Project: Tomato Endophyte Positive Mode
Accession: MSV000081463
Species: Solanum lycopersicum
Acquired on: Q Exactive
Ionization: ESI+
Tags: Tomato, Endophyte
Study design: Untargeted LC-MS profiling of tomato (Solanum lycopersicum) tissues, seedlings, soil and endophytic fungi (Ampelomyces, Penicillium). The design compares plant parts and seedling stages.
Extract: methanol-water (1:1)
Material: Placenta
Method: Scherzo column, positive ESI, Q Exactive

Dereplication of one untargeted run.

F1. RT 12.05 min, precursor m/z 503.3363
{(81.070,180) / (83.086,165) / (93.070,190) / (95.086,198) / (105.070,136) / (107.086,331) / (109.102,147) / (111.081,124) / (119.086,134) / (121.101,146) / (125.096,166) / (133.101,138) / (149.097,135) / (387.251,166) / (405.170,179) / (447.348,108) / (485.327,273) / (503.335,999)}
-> The ion is C30H47O6+. Confidence 1.00.
Annotated peaks: m/z 81.070 C6H9+; m/z 83.086 C6H11+; m/z 93.070 C7H9+; m/z 95.086 C7H11+; m/z 105.070 C8H9+; m/z 107.086 C8H11+; m/z 109.102 C8H13+; m/z 111.081 C7H11O+; m/z 119.086 C9H11+; m/z 121.101 C9H13+; m/z 125.096 C8H13O+; m/z 133.101 C10H13+; m/z 149.097 C10H13O+; m/z 447.348 C28H47O4+ (loss of C2O2); m/z 485.327 C30H45O5+ (loss of H2O); m/z 503.335 precursor

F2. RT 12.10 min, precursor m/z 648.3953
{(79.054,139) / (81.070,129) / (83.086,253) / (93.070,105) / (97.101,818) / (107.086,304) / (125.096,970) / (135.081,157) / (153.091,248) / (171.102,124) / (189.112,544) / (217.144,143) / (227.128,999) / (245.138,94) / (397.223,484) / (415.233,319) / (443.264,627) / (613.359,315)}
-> Ion C32H58NO12+, likely [M+NH4]+ of C32H54O12; structure open. Confidence 0.92.
Annotated peaks: m/z 79.054 C6H7+; m/z 81.070 C6H9+; m/z 83.086 C6H11+; m/z 93.070 C7H9+; m/z 97.101 C7H13+; m/z 107.086 C8H11+; m/z 125.096 C8H13O+; m/z 135.081 C9H11O+; m/z 153.091 C9H13O2+; m/z 171.102 C9H15O3+; m/z 189.112 C9H17O4+; m/z 217.144 C11H21O4+; m/z 227.128 C12H19O4+; m/z 245.138 C12H21O5+; m/z 397.223 C21H33O7+; m/z 415.233 C21H35O8+; m/z 443.264 C23H39O8+; m/z 613.359 C32H53O11+ (loss of H2O + NH3)

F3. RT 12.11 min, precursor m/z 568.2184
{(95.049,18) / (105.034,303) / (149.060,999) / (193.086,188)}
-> Ion C30H34NO10+, likely [M+NH4]+ of C30H30O10; structure open. Confidence 0.99.
Annotated peaks: m/z 105.034 C7H5O+; m/z 149.060 C9H9O2+; m/z 193.086 C11H13O3+
Possible structures for C30H30O10 [M+NH4]+ (probability): 19% O=C(OCCOCCOC(=O)c1ccccc1C(=O)OCCOCCOC(=O)c1ccccc1)c1ccccc1 (in silico); 81% other

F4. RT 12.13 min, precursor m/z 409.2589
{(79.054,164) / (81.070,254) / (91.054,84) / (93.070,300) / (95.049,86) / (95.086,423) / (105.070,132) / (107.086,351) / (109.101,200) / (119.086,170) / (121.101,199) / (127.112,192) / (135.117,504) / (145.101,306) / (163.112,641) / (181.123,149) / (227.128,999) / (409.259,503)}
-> Best formula C23H36O6 as [M+H]+; not identified further.
Annotated peaks: m/z 79.054 C6H7+; m/z 81.070 C6H9+; m/z 91.054 C7H7+; m/z 93.070 C7H9+; m/z 95.049 C6H7O+; m/z 95.086 C7H11+; m/z 105.070 C8H9+; m/z 107.086 C8H11+; m/z 109.101 C8H13+; m/z 119.086 C9H11+; m/z 121.101 C9H13+; m/z 127.112 C8H15O+; m/z 135.117 C10H15+; m/z 145.101 C11H13+; m/z 163.112 C11H15O+; m/z 181.123 C11H17O2+; m/z 227.128 C12H19O4+; m/z 409.259 precursor

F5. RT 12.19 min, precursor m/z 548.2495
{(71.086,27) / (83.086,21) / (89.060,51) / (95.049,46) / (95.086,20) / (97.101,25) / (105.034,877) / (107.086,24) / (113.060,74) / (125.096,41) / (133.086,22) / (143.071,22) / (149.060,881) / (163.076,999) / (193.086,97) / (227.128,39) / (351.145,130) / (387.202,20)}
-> Ion C28H38NO10+, likely [M+NH4]+ of C28H34O10; structure open. Class: Benzene and substituted derivatives. Confidence 0.95.
Annotated peaks: m/z 89.060 C4H9O2+; m/z 95.049 C6H7O+; m/z 105.034 C7H5O+; m/z 113.060 C6H9O2+; m/z 125.096 C8H13O+; m/z 149.060 C9H9O2+; m/z 163.076 C10H11O2+; m/z 193.086 C11H13O3+; m/z 351.145 C18H23O7+

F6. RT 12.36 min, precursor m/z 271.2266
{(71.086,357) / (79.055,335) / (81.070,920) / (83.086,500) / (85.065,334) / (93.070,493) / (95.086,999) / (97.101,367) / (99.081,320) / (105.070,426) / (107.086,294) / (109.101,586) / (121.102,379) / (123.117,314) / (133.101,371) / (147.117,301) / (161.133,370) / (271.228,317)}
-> Ion C16H31O3+, likely [M+H]+ of C16H30O3; structure open. Confidence 0.84.
Annotated peaks: m/z 71.086 C5H11+; m/z 79.055 C6H7+; m/z 81.070 C6H9+; m/z 83.086 C6H11+; m/z 85.065 C5H9O+; m/z 93.070 C7H9+; m/z 95.086 C7H11+; m/z 97.101 C7H13+; m/z 99.081 C6H11O+; m/z 105.070 C8H9+; m/z 107.086 C8H11+; m/z 109.101 C8H13+; m/z 121.102 C9H13+; m/z 123.117 C9H15+; m/z 133.101 C10H13+; m/z 147.117 C11H15+; m/z 271.228 precursor

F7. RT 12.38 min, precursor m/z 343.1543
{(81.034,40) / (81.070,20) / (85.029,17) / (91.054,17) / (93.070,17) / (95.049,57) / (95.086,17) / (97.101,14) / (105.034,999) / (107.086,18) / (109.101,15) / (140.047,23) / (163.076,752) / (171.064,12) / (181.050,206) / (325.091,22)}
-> The ion is C20H23O5+. Class: Benzene and substituted derivatives. Confidence 1.00.
Annotated peaks: m/z 81.034 C5H5O+; m/z 95.049 C6H7O+; m/z 105.034 C7H5O+; m/z 163.076 C10H11O2+; m/z 181.050 C9H9O4+

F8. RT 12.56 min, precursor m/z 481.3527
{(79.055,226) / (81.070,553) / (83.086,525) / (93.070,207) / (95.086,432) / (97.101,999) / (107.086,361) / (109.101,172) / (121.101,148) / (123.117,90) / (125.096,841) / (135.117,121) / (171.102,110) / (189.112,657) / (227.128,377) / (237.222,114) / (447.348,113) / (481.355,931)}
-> Best ion formula, uncertain: C28H49O6+. Confidence 0.81.
Annotated peaks: m/z 79.055 C6H7+; m/z 81.070 C6H9+; m/z 83.086 C6H11+; m/z 93.070 C7H9+; m/z 95.086 C7H11+; m/z 97.101 C7H13+; m/z 107.086 C8H11+; m/z 109.101 C8H13+; m/z 121.101 C9H13+; m/z 123.117 C9H15+; m/z 125.096 C8H13O+; m/z 135.117 C10H15+; m/z 171.102 C9H15O3+; m/z 189.112 C9H17O4+; m/z 227.128 C12H19O4+; m/z 237.222 C16H29O+; m/z 481.355 precursor

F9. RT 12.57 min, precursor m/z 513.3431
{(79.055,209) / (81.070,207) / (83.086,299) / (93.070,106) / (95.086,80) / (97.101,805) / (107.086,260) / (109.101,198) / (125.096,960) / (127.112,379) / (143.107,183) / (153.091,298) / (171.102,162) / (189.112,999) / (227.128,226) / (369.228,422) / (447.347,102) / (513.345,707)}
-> Best ion formula, uncertain: C28H49O8+. Another ion of the same compound would help confirm this. Confidence 0.83.
Annotated peaks: m/z 79.055 C6H7+; m/z 81.070 C6H9+; m/z 83.086 C6H11+; m/z 93.070 C7H9+; m/z 95.086 C7H11+; m/z 97.101 C7H13+; m/z 107.086 C8H11+; m/z 109.101 C8H13+; m/z 125.096 C8H13O+; m/z 127.112 C8H15O+; m/z 143.107 C8H15O2+; m/z 153.091 C9H13O2+; m/z 171.102 C9H15O3+; m/z 189.112 C9H17O4+; m/z 227.128 C12H19O4+; m/z 369.228 C20H33O6+; m/z 513.345 precursor

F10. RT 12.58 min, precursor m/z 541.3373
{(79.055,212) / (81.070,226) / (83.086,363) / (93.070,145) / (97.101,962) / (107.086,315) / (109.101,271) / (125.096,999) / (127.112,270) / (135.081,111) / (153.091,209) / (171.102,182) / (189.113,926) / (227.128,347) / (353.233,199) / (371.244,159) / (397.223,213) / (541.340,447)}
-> The ion is C29H49O9+. Another ion of the same compound would help confirm this. Confidence 0.95.
Annotated peaks: m/z 79.055 C6H7+; m/z 81.070 C6H9+; m/z 83.086 C6H11+; m/z 93.070 C7H9+; m/z 97.101 C7H13+; m/z 107.086 C8H11+; m/z 109.101 C8H13+; m/z 125.096 C8H13O+; m/z 127.112 C8H15O+; m/z 135.081 C9H11O+; m/z 153.091 C9H13O2+; m/z 171.102 C9H15O3+; m/z 189.113 C9H17O4+; m/z 227.128 C12H19O4+; m/z 353.233 C20H33O5+; m/z 371.244 C20H35O6+; m/z 397.223 C21H33O7+; m/z 541.340 precursor

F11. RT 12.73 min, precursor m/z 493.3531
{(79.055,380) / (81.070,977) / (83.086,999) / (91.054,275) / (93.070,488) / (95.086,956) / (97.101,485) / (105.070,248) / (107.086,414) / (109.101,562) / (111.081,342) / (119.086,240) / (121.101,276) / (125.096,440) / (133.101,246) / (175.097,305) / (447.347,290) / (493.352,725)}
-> Precursor ion composition C29H49O6+; no structure assigned.
Annotated peaks: m/z 79.055 C6H7+; m/z 81.070 C6H9+; m/z 83.086 C6H11+; m/z 91.054 C7H7+; m/z 93.070 C7H9+; m/z 95.086 C7H11+; m/z 97.101 C7H13+; m/z 105.070 C8H9+; m/z 107.086 C8H11+; m/z 109.101 C8H13+; m/z 111.081 C7H11O+; m/z 119.086 C9H11+; m/z 121.101 C9H13+; m/z 125.096 C8H13O+; m/z 133.101 C10H13+; m/z 175.097 C8H15O4+; m/z 447.347 C28H47O4+ (loss of CH2O2); m/z 493.352 precursor

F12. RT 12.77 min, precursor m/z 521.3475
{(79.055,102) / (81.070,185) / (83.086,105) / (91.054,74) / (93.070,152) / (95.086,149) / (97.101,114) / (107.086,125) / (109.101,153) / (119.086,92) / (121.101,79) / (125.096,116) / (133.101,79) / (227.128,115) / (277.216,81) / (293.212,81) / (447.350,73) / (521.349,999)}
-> Ion C30H49O7+; neutral C30H48O7, RDBE 7; structure open.
Annotated peaks: m/z 79.055 C6H7+; m/z 81.070 C6H9+; m/z 83.086 C6H11+; m/z 91.054 C7H7+; m/z 93.070 C7H9+; m/z 95.086 C7H11+; m/z 97.101 C7H13+; m/z 107.086 C8H11+; m/z 109.101 C8H13+; m/z 119.086 C9H11+; m/z 121.101 C9H13+; m/z 125.096 C8H13O+; m/z 133.101 C10H13+; m/z 227.128 C12H19O4+; m/z 277.216 C18H29O2+; m/z 293.212 C18H29O3+; m/z 521.349 precursor

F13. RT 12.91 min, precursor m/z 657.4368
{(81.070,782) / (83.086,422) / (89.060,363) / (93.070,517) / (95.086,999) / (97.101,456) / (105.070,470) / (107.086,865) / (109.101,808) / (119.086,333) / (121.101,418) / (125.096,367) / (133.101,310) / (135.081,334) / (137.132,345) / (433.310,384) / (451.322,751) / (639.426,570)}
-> C39H61O8+ fits the precursor and fragments; [M+H]+ of C39H60O8. Structure not assigned.
Annotated peaks: m/z 81.070 C6H9+; m/z 83.086 C6H11+; m/z 93.070 C7H9+; m/z 95.086 C7H11+; m/z 97.101 C7H13+; m/z 105.070 C8H9+; m/z 107.086 C8H11+; m/z 109.101 C8H13+; m/z 119.086 C9H11+; m/z 121.101 C9H13+; m/z 125.096 C8H13O+; m/z 133.101 C10H13+; m/z 135.081 C9H11O+; m/z 137.132 C10H17+; m/z 433.310 C30H41O2+; m/z 451.322 C30H43O3+; m/z 639.426 C39H59O7+ (loss of H2O)

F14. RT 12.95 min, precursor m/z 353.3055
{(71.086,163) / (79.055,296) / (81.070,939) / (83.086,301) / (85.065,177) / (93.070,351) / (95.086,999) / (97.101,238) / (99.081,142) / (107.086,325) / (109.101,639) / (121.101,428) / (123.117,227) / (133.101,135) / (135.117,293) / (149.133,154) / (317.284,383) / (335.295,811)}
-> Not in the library, but it fragments like FA 20:2 offset by +44.0262 = +C2H4O. Formula C22H40O3, [M+H]+. Treat the relationship as a lead only.
Annotated peaks: m/z 79.055 C6H7+; m/z 81.070 C6H9+; m/z 83.086 C6H11+; m/z 85.065 C5H9O+; m/z 93.070 C7H9+; m/z 95.086 C7H11+; m/z 97.101 C7H13+; m/z 99.081 C6H11O+; m/z 107.086 C8H11+; m/z 109.101 C8H13+; m/z 121.101 C9H13+; m/z 123.117 C9H15+; m/z 133.101 C10H13+; m/z 135.117 C10H15+; m/z 149.133 C11H17+; m/z 317.284 C22H37O+ (loss of 2 H2O); m/z 335.295 C22H39O2+ (loss of H2O)

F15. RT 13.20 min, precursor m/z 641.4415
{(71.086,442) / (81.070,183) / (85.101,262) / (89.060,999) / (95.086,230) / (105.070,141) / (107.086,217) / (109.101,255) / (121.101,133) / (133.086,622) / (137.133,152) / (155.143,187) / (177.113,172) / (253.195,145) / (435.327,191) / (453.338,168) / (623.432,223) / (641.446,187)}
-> The ion is C39H61O7+. Another ion of the same compound would help confirm this. Confidence 0.91.
Annotated peaks: m/z 71.086 C5H11+; m/z 81.070 C6H9+; m/z 85.101 C6H13+; m/z 95.086 C7H11+; m/z 105.070 C8H9+; m/z 107.086 C8H11+; m/z 109.101 C8H13+; m/z 121.101 C9H13+; m/z 137.133 C10H17+; m/z 155.143 C10H19O+; m/z 253.195 C19H25+; m/z 435.327 C30H43O2+; m/z 453.338 C30H45O3+; m/z 623.432 C39H59O6+ (loss of H2O); m/z 641.446 precursor

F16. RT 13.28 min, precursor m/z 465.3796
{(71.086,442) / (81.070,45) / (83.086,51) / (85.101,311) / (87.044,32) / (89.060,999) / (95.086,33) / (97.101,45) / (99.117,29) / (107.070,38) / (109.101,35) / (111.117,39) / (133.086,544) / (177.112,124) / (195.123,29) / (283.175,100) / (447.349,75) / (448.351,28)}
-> Ion C25H53O7+, likely [M+H]+ of C25H52O7; structure open. Class: Organooxygen compounds. Confidence 0.95.
Annotated peaks: m/z 71.086 C5H11+; m/z 81.070 C6H9+; m/z 83.086 C6H11+; m/z 85.101 C6H13+; m/z 97.101 C7H13+; m/z 283.175 C12H27O7+
Possible structures for C25H52O7 [M+H]+ (probability): 30% CCCCCCCCCCCCCOCCOCCOCCOCCOCCOCCO; 12% CC(C)CCCCCCCCCCOCCOCCOCCOCCOCCOCCO; 58% other

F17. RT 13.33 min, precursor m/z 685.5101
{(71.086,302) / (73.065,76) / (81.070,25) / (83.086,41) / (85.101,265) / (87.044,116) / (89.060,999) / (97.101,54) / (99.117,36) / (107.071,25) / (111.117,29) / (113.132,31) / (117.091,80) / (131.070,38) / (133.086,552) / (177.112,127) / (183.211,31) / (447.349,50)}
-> Ion C35H73O12+, likely [M+H]+ of C35H72O12; structure open. Class: Organooxygen compounds. Confidence 0.97.
Annotated peaks: m/z 71.086 C5H11+; m/z 73.065 C4H9O+; m/z 83.086 C6H11+; m/z 85.101 C6H13+; m/z 87.044 C4H7O2+; m/z 89.060 C4H9O2+; m/z 97.101 C7H13+; m/z 117.091 C6H13O2+; m/z 133.086 C6H13O3+; m/z 177.112 C8H17O4+
Possible structures for C35H72O12 [M+H]+ (probability): 30% CCCCCCCCCCCCCOCCOCCOCCOCCOCCOCCOCCOCCOCCOCCOCCO; 9% CC(C)CCCCCCCCCCOCCOCCOCCOCCOCCOCCOCCOCCOCCOCCOCCO; 3% CCCCCCC(C)CCCCCOCCOCCOCCOCCOCCOCCOCCOCCOCCOCCOCCO (in silico); 58% other

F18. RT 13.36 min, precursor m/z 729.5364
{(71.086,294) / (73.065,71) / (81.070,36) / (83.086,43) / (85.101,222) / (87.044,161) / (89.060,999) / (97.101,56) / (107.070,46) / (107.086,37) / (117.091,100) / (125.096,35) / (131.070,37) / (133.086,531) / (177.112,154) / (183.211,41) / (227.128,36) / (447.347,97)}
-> Ion C37H77O13+, likely [M+H]+ of C37H76O13; structure open. Class: Organooxygen compounds. Confidence 0.96.
Annotated peaks: m/z 71.086 C5H11+; m/z 73.065 C4H9O+; m/z 83.086 C6H11+; m/z 85.101 C6H13+; m/z 87.044 C4H7O2+; m/z 89.060 C4H9O2+; m/z 97.101 C7H13+; m/z 107.070 C4H11O3+; m/z 117.091 C6H13O2+; m/z 133.086 C6H13O3+; m/z 177.112 C8H17O4+; m/z 183.211 C13H27+
Possible structures for C37H76O13 [M+H]+ (probability): 30% CCCCCCCCCCCCCOCCOCCOCCOCCOCCOCCOCCOCCOCCOCCOCCOCCO; 4% CC(C)CCCCCCCCCCOCCOCCOCCOCCOCCOCCOCCOCCOCCOCCOCCOCCO; 66% other

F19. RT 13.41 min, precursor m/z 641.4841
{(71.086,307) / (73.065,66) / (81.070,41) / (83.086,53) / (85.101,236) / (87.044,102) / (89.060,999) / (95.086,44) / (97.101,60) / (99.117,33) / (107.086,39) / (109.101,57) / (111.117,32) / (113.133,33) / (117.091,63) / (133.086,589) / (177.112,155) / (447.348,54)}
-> Ion C33H69O11+, likely [M+H]+ of C33H68O11; structure open. Class: Organooxygen compounds. Confidence 0.96.
Annotated peaks: m/z 71.086 C5H11+; m/z 73.065 C4H9O+; m/z 81.070 C6H9+; m/z 83.086 C6H11+; m/z 85.101 C6H13+; m/z 87.044 C4H7O2+; m/z 89.060 C4H9O2+; m/z 95.086 C7H11+; m/z 97.101 C7H13+; m/z 109.101 C8H13+; m/z 117.091 C6H13O2+; m/z 133.086 C6H13O3+; m/z 177.112 C8H17O4+
Possible structures for C33H68O11 [M+H]+ (probability): 30% C13-Alcohol-10-ethoxylate, CCCCCCCCCCCCCOCCOCCOCCOCCOCCOCCOCCOCCOCCOCCO; 7% CC(C)CCCCCCCCCCOCCOCCOCCOCCOCCOCCOCCOCCOCCOCCO; 63% other

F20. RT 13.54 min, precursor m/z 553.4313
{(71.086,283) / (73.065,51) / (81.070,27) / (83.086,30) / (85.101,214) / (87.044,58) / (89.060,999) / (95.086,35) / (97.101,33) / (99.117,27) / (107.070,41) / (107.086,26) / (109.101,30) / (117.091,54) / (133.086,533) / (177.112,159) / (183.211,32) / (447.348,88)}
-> Ion C29H61O9+, likely [M+H]+ of C29H60O9; structure open. Class: Organooxygen compounds. Confidence 0.96.
Annotated peaks: m/z 71.086 C5H11+; m/z 73.065 C4H9O+; m/z 85.101 C6H13+; m/z 87.044 C4H7O2+; m/z 89.060 C4H9O2+; m/z 107.070 C4H11O3+; m/z 117.091 C6H13O2+; m/z 133.086 C6H13O3+; m/z 177.112 C8H17O4+
Possible structures for C29H60O9 [M+H]+ (probability): 27% CCCCCCCCCCCCCOCCOCCOCCOCCOCCOCCOCCOCCO; 3% CCCCCCC(C)CCCCCOCCOCCOCCOCCOCCOCCOCCOCCO (in silico); 70% other

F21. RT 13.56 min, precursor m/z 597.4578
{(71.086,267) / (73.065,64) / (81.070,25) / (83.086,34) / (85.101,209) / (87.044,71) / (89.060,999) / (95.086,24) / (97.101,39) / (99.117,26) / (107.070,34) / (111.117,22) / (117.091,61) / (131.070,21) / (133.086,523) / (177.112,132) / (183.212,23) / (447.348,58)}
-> Ion C31H65O10+, likely [M+H]+ of C31H64O10; structure open. Class: Organooxygen compounds. Confidence 0.97.
Annotated peaks: m/z 71.086 C5H11+; m/z 73.065 C4H9O+; m/z 85.101 C6H13+; m/z 87.044 C4H7O2+; m/z 89.060 C4H9O2+; m/z 117.091 C6H13O2+; m/z 133.086 C6H13O3+; m/z 177.112 C8H17O4+
Possible structures for C31H64O10 [M+H]+ (probability): 29% CCCCCCCCCCCCCOCCOCCOCCOCCOCCOCCOCCOCCOCCO; 6% CC(C)CCCCCCCCCCOCCOCCOCCOCCOCCOCCOCCOCCOCCO; 3% CCCCCCCCCCC(C)COCCOCCOCCOCCOCCOCCOCCOCCOCCO; 62% other

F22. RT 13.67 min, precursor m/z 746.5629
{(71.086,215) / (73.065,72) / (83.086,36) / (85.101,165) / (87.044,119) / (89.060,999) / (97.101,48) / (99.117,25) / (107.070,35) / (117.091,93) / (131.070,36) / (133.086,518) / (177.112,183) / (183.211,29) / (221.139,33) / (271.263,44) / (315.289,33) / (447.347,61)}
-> Ion C37H80NO13+, likely [M+NH4]+ of C37H76O13; structure open. Class: Organooxygen compounds. Confidence 0.94.
Annotated peaks: m/z 71.086 C5H11+; m/z 73.065 C4H9O+; m/z 85.101 C6H13+; m/z 87.044 C4H7O2+; m/z 89.060 C4H9O2+; m/z 97.101 C7H13+; m/z 117.091 C6H13O2+; m/z 133.086 C6H13O3+; m/z 177.112 C8H17O4+; m/z 271.263 C17H35O2+
Possible structures for C37H76O13 [M+NH4]+ (probability): 30% CCCCCCCCCCCCCOCCOCCOCCOCCOCCOCCOCCOCCOCCOCCOCCOCCO; 6% CC(C)CCCCCCCCCCOCCOCCOCCOCCOCCOCCOCCOCCOCCOCCOCCOCCO; 64% other

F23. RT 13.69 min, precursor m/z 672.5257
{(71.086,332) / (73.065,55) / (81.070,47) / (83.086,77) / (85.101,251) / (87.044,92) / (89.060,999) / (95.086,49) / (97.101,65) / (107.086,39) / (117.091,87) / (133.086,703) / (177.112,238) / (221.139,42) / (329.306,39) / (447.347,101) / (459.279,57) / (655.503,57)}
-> Ion C34H74NO11+, likely [M+NH4]+ of C34H70O11; structure open. Class: Organooxygen compounds. Confidence 0.98.
Annotated peaks: m/z 71.086 C5H11+; m/z 73.065 C4H9O+; m/z 81.070 C6H9+; m/z 83.086 C6H11+; m/z 85.101 C6H13+; m/z 87.044 C4H7O2+; m/z 89.060 C4H9O2+; m/z 95.086 C7H11+; m/z 97.101 C7H13+; m/z 117.091 C6H13O2+; m/z 133.086 C6H13O3+; m/z 177.112 C8H17O4+; m/z 221.139 C10H21O5+; m/z 459.279 C20H43O11+; m/z 655.503 C34H71O11+ (loss of NH3)
Possible structures for C34H70O11 [M+NH4]+ (probability): 50% CCCCCCCCCCCCCCOCCOCCOCCOCCOCCOCCOCCOCCOCCOCCO; 50% other

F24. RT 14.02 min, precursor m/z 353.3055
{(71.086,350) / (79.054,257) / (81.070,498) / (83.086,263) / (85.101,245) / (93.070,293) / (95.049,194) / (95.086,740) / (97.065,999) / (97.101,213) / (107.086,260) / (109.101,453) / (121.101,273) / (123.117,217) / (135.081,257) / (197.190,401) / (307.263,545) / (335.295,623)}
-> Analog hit: 8-hydroxy-8-(3-octyloxiran-2-yl)octanoic acid | CCCCCCCCC1OC1C(O)CCCCCCC(=O)O | [M+H-H2O]+ | delta +56.0626 | +C4H8. That gives C22H41O3+. The link is tentative.
Annotated peaks: m/z 71.086 C5H11+; m/z 79.054 C6H7+; m/z 81.070 C6H9+; m/z 83.086 C6H11+; m/z 85.101 C6H13+; m/z 93.070 C7H9+; m/z 95.086 C7H11+; m/z 97.065 C6H9O+; m/z 97.101 C7H13+; m/z 107.086 C8H11+; m/z 109.101 C8H13+; m/z 121.101 C9H13+; m/z 123.117 C9H15+; m/z 197.190 C13H25O+; m/z 335.295 C22H39O2+ (loss of H2O)

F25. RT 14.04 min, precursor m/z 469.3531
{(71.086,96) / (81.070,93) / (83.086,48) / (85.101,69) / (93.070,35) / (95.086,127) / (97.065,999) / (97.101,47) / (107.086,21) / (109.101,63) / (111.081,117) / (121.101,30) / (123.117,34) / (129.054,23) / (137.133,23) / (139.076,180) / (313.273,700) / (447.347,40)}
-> C27H49O6+ fits the precursor and fragments; [M+H]+ of C27H48O6. Structure not assigned.
Annotated peaks: m/z 71.086 C5H11+; m/z 81.070 C6H9+; m/z 83.086 C6H11+; m/z 85.101 C6H13+; m/z 95.086 C7H11+; m/z 97.065 C6H9O+; m/z 97.101 C7H13+; m/z 109.101 C8H13+; m/z 111.081 C7H11O+; m/z 139.076 C8H11O2+; m/z 313.273 C19H37O3+

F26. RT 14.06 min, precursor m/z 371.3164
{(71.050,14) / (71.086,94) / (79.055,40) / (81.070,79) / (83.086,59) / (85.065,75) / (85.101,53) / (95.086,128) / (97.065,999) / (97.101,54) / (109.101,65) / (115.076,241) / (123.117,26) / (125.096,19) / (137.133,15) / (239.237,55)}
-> Best ion formula, uncertain: C22H43O4+. Another ion of the same compound would help confirm this. Confidence 0.80.
Annotated peaks: m/z 71.086 C5H11+; m/z 79.055 C6H7+; m/z 81.070 C6H9+; m/z 83.086 C6H11+; m/z 85.065 C5H9O+; m/z 85.101 C6H13+; m/z 95.086 C7H11+; m/z 97.065 C6H9O+; m/z 97.101 C7H13+; m/z 109.101 C8H13+; m/z 115.076 C6H11O2+; m/z 239.237 C16H31O+

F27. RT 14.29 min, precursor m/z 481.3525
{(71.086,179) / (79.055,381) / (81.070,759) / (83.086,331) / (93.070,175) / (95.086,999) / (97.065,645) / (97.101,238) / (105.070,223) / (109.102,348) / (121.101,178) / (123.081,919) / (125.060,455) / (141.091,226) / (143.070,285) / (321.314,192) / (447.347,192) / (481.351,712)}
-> Best ion formula, uncertain: C28H49O6+. Possibly formed in the source. Confidence 0.55.
Annotated peaks: m/z 71.086 C5H11+; m/z 79.055 C6H7+; m/z 81.070 C6H9+; m/z 83.086 C6H11+; m/z 93.070 C7H9+; m/z 95.086 C7H11+; m/z 97.065 C6H9O+; m/z 97.101 C7H13+; m/z 105.070 C8H9+; m/z 109.102 C8H13+; m/z 121.101 C9H13+; m/z 123.081 C8H11O+; m/z 125.060 C7H9O2+; m/z 141.091 C8H13O2+; m/z 143.070 C7H11O3+; m/z 321.314 C22H41O+; m/z 481.351 precursor

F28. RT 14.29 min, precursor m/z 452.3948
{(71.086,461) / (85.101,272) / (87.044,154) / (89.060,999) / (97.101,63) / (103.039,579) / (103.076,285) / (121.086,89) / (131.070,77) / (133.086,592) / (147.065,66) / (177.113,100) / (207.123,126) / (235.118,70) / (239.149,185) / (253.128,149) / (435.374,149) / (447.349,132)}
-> Ion C24H54NO6+, likely [M+NH4]+ of C24H50O6; structure open. Confidence 0.92.
Annotated peaks: m/z 71.086 C5H11+; m/z 85.101 C6H13+; m/z 87.044 C4H7O2+; m/z 97.101 C7H13+; m/z 103.039 C4H7O3+; m/z 103.076 C5H11O2+; m/z 121.086 C5H13O3+; m/z 131.070 C6H11O3+; m/z 147.065 C6H11O4+; m/z 207.123 C9H19O5+; m/z 239.149 C10H23O6+
Possible structures for C24H50O6 [M+NH4]+ (probability): 49% CCCCCCCCCCCCCCOCCOCCOCCOCCOCCO; 51% other

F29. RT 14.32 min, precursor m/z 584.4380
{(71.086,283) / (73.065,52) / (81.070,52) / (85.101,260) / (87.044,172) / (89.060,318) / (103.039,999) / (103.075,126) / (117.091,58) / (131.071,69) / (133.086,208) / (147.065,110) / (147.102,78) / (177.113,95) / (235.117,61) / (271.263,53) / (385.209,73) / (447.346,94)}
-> Ion C29H62NO10+, likely [M+NH4]+ of C29H58O10; structure open. Class: Carboxylic acids and derivatives. Confidence 0.97.
Annotated peaks: m/z 71.086 C5H11+; m/z 73.065 C4H9O+; m/z 81.070 C6H9+; m/z 85.101 C6H13+; m/z 87.044 C4H7O2+; m/z 89.060 C4H9O2+; m/z 103.039 C4H7O3+; m/z 103.075 C5H11O2+; m/z 117.091 C6H13O2+; m/z 131.071 C6H11O3+; m/z 133.086 C6H13O3+; m/z 147.065 C6H11O4+; m/z 147.102 C7H15O3+; m/z 177.113 C8H17O4+; m/z 235.117 C10H19O6+; m/z 271.263 C17H35O2+; m/z 385.209 C16H33O10+
Possible structures for C29H58O10 [M+NH4]+ (probability): 50% CCCCCCCCCCCCCOCCOCCOCCOCCOCCOCCOCCOCC(=O)O; 50% other
